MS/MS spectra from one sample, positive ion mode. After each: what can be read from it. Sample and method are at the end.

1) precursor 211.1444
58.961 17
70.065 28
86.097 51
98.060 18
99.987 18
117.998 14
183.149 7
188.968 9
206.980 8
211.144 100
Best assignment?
Peaks explained: 183.149 C10H19N2O+, 98.060 C5H8NO+, 86.097 C5H12N+, 70.065 C4H8N+. The ion is C11H19N2O2+. Class: Carboxylic acids and derivatives. tR 98 s.
Possible structures for C11H18N2O2 [M+H]+ (probability): Cyclo(proline-leucine), CC(C)CC1NC(=O)C2CCCN2C1=O 23%; not listed 77%

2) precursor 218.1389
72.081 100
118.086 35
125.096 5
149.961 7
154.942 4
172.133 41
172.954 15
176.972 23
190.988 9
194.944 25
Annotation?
Assigned ions: 172.133 C9H18NO2+, 72.081 C4H10N+. The ion is C10H20NO4+. tR 139 s.

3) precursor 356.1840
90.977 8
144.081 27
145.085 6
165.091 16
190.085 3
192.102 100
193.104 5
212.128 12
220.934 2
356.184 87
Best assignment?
Main product ions: 212.128 C11H18NO3+, 192.102 C11H14NO2+, 165.091 C10H13O2+, 144.081 C10H10N+. The ion is C21H26NO4+. tR 140 s.

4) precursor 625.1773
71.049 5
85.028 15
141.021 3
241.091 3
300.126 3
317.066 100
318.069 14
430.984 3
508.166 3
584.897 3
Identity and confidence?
Assigned ions: 317.066 C16H13O7+, 85.028 C4H5O2+, 71.049 C4H7O+. The ion is C28H33O16+. tR 148 s.

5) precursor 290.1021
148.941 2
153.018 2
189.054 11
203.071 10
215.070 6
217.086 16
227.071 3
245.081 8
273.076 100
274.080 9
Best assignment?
Fragments: 273.076 C15H13O5+, 217.086 C13H13O3+, 189.054 C11H9O3+. C15H16NO5+; most likely C15H12O5 as [M+NH4]+. No structure assigned. Class: Coumarins and derivatives. tR 214 s.
Possible structures for C15H12O5 [M+NH4]+ (probability): 7-methoxy-8-(3-methyl-5-oxo-2H-furan-4-yl)chromen-2-one, COc1ccc2ccc(=O)oc2c1C1=C(C)COC1=O 39%; 7-methoxy-8-(4-methyl-5-oxo-2H-furan-3-yl)chromen-2-one, COc1ccc2ccc(=O)oc2c1C1=C(C)C(=O)OC1 18%; 7-methoxy-6-(4-methyl-5-oxo-2H-furan-2-yl)chromen-2-one, COc1cc2oc(=O)ccc2cc1C1C=C(C)C(=O)O1 4%; not listed 39%

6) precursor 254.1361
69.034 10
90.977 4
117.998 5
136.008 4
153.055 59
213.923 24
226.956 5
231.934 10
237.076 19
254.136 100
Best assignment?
C11H21NNaO4+; most likely C11H21NO4 as [M+Na]+. No structure assigned. This ion alone may not settle the call. tR 236 s.

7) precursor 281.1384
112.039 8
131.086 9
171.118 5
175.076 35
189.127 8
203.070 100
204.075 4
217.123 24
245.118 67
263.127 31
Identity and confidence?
Fragments: 263.127 C15H19O4+, 245.118 C15H17O3+, 203.070 C12H11O3+, 175.076 C11H11O2+. C15H21O5+; most likely C15H20O5 as [M+H]+. No structure assigned. Class: Prenol lipids. tR 258 s.
Possible structures for C15H20O5 [M+H]+ (probability): Koningic acid, CC(C)C1CCC2(CO2)C2C(=O)OCC(C(=O)O)=CC12 45%; CC(C)C1CCC2=C(C(=O)OC2)C1C=C(CO)C(=O)O 35%; not listed 20%

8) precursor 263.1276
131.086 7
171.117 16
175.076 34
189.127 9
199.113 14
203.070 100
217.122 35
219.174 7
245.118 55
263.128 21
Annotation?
Main product ions: 245.118 C15H17O3+, 217.122 C14H17O2+, 203.070 C12H11O3+, 175.076 C11H11O2+. The ion is C15H19O4+. tR 265 s.

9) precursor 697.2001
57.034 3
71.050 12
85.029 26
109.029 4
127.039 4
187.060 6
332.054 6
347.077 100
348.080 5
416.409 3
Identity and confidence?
Fragment formulas: 347.077 C17H15O8+, 187.060 C8H11O5+, 85.029 C4H5O2+, 71.050 C4H7O+. C31H37O18+; most likely C31H36O18 as [M+H]+. No structure assigned. tR 269 s.
Possible structures for C31H36O18 [M+H]+ (probability): Haploside C, COc1cc(-c2oc3c(OC)c(OC4OC(COC(C)=O)C(O)C(O)C4OC4OC(C)C(O)C(O)C4O)cc(O)c3c(=O)c2O)ccc1O 27%; not listed 73%

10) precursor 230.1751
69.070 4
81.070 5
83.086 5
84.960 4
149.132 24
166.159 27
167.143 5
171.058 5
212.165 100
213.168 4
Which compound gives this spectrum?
Main product ions: 212.165 C12H22NO2+, 167.143 C11H19O+, 166.159 C11H20N+, 149.132 C11H17+, 83.086 C6H11+, 81.070 C6H9+. C12H24NO3+; most likely C12H23NO3 as [M+H]+. No structure assigned. tR 287 s.
Possible structures for C12H23NO3 [M+H]+ (probability): 12-amino-12-oxododecanoic acid, NC(=O)CCCCCCCCCCC(=O)O (in silico) 21%; not listed 79%

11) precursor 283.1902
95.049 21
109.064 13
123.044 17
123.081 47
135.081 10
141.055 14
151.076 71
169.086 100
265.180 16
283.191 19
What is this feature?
Main product ions: 169.086 C9H13O3+, 151.076 C9H11O2+, 123.081 C8H11O+, 95.049 C6H7O+. C16H27O4+; most likely C16H26O4 as [M+H]+. No structure assigned. tR 330 s.
Possible structures for C16H26O4 [M+H]+ (probability): Pholiotone A, CCCCCCC(O)CC1CC2=C(O1)C(O)CCC2=O 7%; CCCCCCC(O)C1CCC2=C(O1)C(O)CCC2=O 6%; Pholiotone B, CCCCCCC(O)CC1CC2=C(CCC(O)C2=O)O1 6%; CCCCCC(O)CC1CCC2=C(O1)C(O)CCC2=O 3%; not listed 78%

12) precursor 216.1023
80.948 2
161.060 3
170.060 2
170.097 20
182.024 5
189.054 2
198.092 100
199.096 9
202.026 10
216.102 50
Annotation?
Fragment formulas: 198.092 C13H12NO+, 170.097 C12H12N+. The ion is C13H14NO2+. May be an in-source fragment. tR 336 s.

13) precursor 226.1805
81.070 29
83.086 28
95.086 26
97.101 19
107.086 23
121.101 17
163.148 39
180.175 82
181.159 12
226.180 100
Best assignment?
Fragments: 180.175 C12H22N+, 163.148 C12H19+, 81.070 C6H9+. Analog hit: FA 13:1;O2 | [M+H-H2O]+ | delta -0.9840 | +HN -O. That gives C13H24NO2+. Reads as O replaced by NH (such as acid to amide). Treat the relationship as a lead only. tR 361 s.

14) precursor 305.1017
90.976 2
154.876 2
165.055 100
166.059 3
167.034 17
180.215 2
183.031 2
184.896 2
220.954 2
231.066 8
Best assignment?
Assigned ions: 167.034 C8H7O4+, 165.055 C9H9O3+. C16H17O6+; most likely C16H16O6 as [M+H]+. No structure assigned. tR 363 s.

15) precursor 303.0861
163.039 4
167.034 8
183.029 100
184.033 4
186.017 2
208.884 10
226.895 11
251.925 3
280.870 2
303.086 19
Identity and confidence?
Fragments: 183.029 C8H7O5+, 167.034 C8H7O4+. C16H15O6+; most likely C16H14O6 as [M+H]+. No structure assigned. tR 378 s.

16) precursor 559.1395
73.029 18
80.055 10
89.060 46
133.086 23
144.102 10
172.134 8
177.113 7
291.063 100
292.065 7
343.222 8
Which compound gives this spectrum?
Main product ions: 291.063 C16H12NaO4+, 73.029 C3H5O2+. The ion is C32H24NaO8+. tR 401 s.

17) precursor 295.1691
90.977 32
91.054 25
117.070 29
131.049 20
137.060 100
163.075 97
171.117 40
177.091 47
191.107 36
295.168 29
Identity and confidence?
Fragment formulas: 163.075 C10H11O2+, 137.060 C8H9O2+. The ion is C20H23O2+. Class: Diarylheptanoids. tR 401 s.
Possible structures (probability): COc1cc(CCC(O)CC=CCc2ccccc2)ccc1O as [M+H-H2O]+ (in silico) 13%; 1-(4-hydroxy-3-methoxyphenyl)-7-phenylheptane-3,5-diol, COc1cc(CCC(O)CC(O)CCc2ccccc2)ccc1O as [M+H-2H2O]+ 6%; not listed 81%

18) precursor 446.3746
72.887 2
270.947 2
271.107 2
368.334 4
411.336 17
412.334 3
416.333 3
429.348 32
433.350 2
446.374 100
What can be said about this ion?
The ion is C27H48N3O2+. tR 417 s.

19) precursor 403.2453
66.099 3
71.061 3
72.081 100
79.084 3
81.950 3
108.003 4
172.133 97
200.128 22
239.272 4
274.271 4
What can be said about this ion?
Main product ions: 200.128 C10H18NO3+, 172.133 C9H18NO2+, 72.081 C4H10N+. C19H35N2O7+; most likely C19H34N2O7 as [M+H]+. No structure assigned. tR 428 s.

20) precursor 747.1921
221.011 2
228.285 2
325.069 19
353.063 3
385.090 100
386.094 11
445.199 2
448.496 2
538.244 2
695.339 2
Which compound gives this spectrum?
Main product ions: 385.090 C18H18NaO8+, 325.069 C16H14NaO6+. The ion is C36H36NaO16+. tR 429 s.

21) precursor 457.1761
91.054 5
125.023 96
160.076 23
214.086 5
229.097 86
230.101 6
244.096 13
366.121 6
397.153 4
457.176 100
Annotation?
Assigned ions: 229.097 C13H13N2O2+, 125.023 C6H5O3+. C27H25N2O5+; most likely C27H24N2O5 as [M+H]+. No structure assigned. Class: Kavalactones. tR 450 s.
Possible structures for C27H24N2O5 [M+H]+ (probability): Aspernigrin B, COc1cc(C(Cc2ccccc2)n2cc(C(N)=O)c(=O)cc2Cc2ccccc2)oc(=O)c1 70%; not listed 30%

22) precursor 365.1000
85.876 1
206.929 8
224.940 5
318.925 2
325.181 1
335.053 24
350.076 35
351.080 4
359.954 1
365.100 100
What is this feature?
C19H18NaO6+; most likely C19H18O6 as [M+Na]+. No structure assigned. tR 462 s.
Possible structures for C19H18O6 [M+Na]+ (probability): zapotin, COc1cccc(OC)c1-c1cc(=O)c2c(OC)c(OC)ccc2o1 28%; Scutellarein tetramethyl ether, COc1ccc(-c2cc(=O)c3c(OC)c(OC)c(OC)cc3o2)cc1 4%; 6-Demethoxytangeretin, COc1ccc(-c2cc(=O)c3c(OC)cc(OC)c(OC)c3o2)cc1 3%; COc1ccc(-c2coc3c(OC)c(OC)cc(OC)c3c2=O)cc1 3%; not listed 62%

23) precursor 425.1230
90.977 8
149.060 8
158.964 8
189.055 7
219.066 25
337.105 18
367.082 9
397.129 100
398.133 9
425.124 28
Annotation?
Assigned ions: 397.129 C22H21O7+, 367.082 C20H15O7+, 219.066 C12H11O4+, 189.055 C11H9O3+, 149.060 C9H9O2+. The ion is C23H21O8+. tR 474 s.
Possible structures for C23H22O9 [M+H-H2O]+ (probability): Villol, C=C(C)C1Cc2c(cc(O)c3c2OC2C(O)Oc4cc(OC)c(OC)cc4C2(O)C3=O)O1 21%; not listed 79%

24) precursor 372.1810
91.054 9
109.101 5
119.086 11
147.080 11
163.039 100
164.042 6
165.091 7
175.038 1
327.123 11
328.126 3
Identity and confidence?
Peaks explained: 327.123 C19H19O5+, 163.039 C9H7O3+. The ion is C21H26NO5+. tR 491 s.

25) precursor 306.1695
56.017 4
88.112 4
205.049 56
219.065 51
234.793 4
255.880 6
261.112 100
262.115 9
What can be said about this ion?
The ion is C17H24NO4+. tR 492 s.

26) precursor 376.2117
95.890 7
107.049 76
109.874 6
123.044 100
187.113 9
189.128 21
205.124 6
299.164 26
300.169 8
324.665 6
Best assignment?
Assigned ions: 299.164 C19H23O3+, 189.128 C13H17O+, 187.113 C13H15O+, 123.044 C7H7O2+, 107.049 C7H7O+. C21H30NO5+; most likely C21H26O5 as [M+NH4]+. No structure assigned. tR 495 s.
Possible structures for C21H26O5 [M+NH4]+ (probability): CC(=O)OC(CCCCc1ccc(O)cc1)CCc1ccc(O)c(O)c1 47%; CC(=O)OC(CCCCc1ccc(O)c(O)c1)CCc1ccc(O)cc1 10%; not listed 43%

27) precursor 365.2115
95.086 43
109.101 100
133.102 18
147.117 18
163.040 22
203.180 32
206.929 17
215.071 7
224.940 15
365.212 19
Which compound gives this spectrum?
Main product ions: 203.180 C15H23+, 109.101 C8H13+, 95.086 C7H11+. The ion is C24H29O3+. tR 502 s.

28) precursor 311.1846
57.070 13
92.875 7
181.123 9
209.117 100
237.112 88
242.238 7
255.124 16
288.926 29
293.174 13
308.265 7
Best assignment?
Assigned ions: 237.112 C13H17O4+, 209.117 C12H17O3+. C17H27O5+; most likely C17H26O5 as [M+H]+. No structure assigned. tR 505 s.

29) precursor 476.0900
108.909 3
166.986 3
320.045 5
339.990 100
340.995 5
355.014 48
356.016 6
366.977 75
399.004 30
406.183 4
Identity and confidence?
Fragments: 399.004 C17H13Cl2O7+, 355.014 C16H13Cl2O5+, 320.045 C13H16Cl2NO4+. C20H24Cl2NO8+; most likely C20H20Cl2O8 as [M+NH4]+. No structure assigned. tR 519 s.
Possible structures for C20H20Cl2O8 [M+NH4]+ (probability): CCCOC(=O)c1c(O)c(Cl)c(C)c(Cl)c1Oc1c(OC)cc(O)cc1C(=O)OC (in silico) 18%; not listed 82%

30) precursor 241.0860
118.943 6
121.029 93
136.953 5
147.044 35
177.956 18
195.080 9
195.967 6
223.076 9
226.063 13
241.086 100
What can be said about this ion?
Main product ions: 195.080 C14H11O+, 147.044 C9H7O2+, 121.029 C7H5O2+. The ion is C15H13O3+. tR 534 s.

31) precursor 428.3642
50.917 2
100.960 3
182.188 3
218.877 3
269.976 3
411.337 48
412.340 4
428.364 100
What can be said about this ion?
The ion is C27H46N3O+. tR 539 s.

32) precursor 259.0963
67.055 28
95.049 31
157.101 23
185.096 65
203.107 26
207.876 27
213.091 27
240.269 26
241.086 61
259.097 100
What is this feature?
Fragment formulas: 241.086 C15H13O3+, 185.096 C13H13O+, 95.049 C6H7O+, 67.055 C5H7+. The ion is C15H15O4+. tR 543 s.

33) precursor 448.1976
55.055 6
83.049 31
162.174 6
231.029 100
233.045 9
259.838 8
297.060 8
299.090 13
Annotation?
Assigned ions: 231.029 C12H7O5+, 83.049 C5H7O+. C23H30NO8+; most likely C23H26O8 as [M+NH4]+. No structure assigned. tR 544 s.
Possible structures for C23H26O8 [M+NH4]+ (probability): CC=C(C)C(=O)OC(COc1c2occc2c(OC)c2ccc(=O)oc12)C(C)(C)OC (in silico) 20%; not listed 80%

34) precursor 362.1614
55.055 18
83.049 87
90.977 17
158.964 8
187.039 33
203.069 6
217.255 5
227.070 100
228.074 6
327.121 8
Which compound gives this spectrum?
Assigned ions: 327.121 C19H19O5+, 227.070 C14H11O3+, 187.039 C11H7O3+, 83.049 C5H7O+, 55.055 C4H7+. C19H24NO6+; most likely C19H20O6 as [M+NH4]+. No structure assigned. Class: Coumarins and derivatives. tR 552 s.
Possible structures for C19H20O6 [M+NH4]+ (probability): CC=C(C)C(=O)OC1c2c(ccc3ccc(=O)oc23)OC1C(C)(C)O 7%; CC(C)=CC(=O)OC1C(O)c2c(ccc3ccc(=O)oc23)OC1(C)C 7%; CC(C)=CC(=O)OC1c2c(ccc3ccc(=O)oc23)OC(C)(C)C1O 4%; not listed 82%

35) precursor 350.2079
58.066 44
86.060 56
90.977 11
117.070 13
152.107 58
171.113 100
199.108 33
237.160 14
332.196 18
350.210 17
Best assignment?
Assigned ions: 171.113 C8H15N2O2+, 152.107 C9H14NO+. C18H28N3O4+; most likely C18H27N3O4 as [M+H]+. No structure assigned. tR 570 s.

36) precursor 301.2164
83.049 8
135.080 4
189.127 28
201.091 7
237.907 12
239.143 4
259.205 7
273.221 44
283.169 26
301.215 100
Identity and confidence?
Fragments: 273.221 C19H29O+, 259.205 C18H27O+, 189.127 C13H17O+, 83.049 C5H7O+. The ion is C20H29O2+. tR 574 s.

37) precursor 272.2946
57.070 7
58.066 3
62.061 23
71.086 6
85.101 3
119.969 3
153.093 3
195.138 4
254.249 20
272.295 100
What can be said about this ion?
Peaks explained: 71.086 C5H11+, 62.061 C2H8NO+, 58.066 C3H8N+, 57.070 C4H9+. C17H38NO+; most likely C17H37NO as [M+H]+. No structure assigned. tR 574 s.
Possible structures for C17H37NO [M+H]+ (probability): CCCCCCCCCCCCCC(C)NCCO (in silico) 17%; 2-pentadecoxyethanamine, CCCCCCCCCCCCCCCOCCN 4%; not listed 79%

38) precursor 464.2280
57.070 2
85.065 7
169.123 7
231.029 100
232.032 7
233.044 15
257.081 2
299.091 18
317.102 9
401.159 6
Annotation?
Fragments: 317.102 C17H17O6+, 233.044 C12H9O5+, 231.029 C12H7O5+, 169.123 C10H17O2+. C24H34NO8+; most likely C24H30O8 as [M+NH4]+. No structure assigned. tR 577 s.
Possible structures for C24H30O8 [M+NH4]+ (probability): CCOC(C)(C)C(COc1c2occc2c(OC)c2ccc(=O)oc12)OC(=O)CC(C)C (in silico) 22%; not listed 78%

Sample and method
MS platform: Q-Exactive plus
Study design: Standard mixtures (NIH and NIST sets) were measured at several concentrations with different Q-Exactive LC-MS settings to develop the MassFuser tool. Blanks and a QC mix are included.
Method: MS1 resolution 17K, TOP4
Run type: standard
Dose: concentration level 3
Material: NIH standard mixture
Title: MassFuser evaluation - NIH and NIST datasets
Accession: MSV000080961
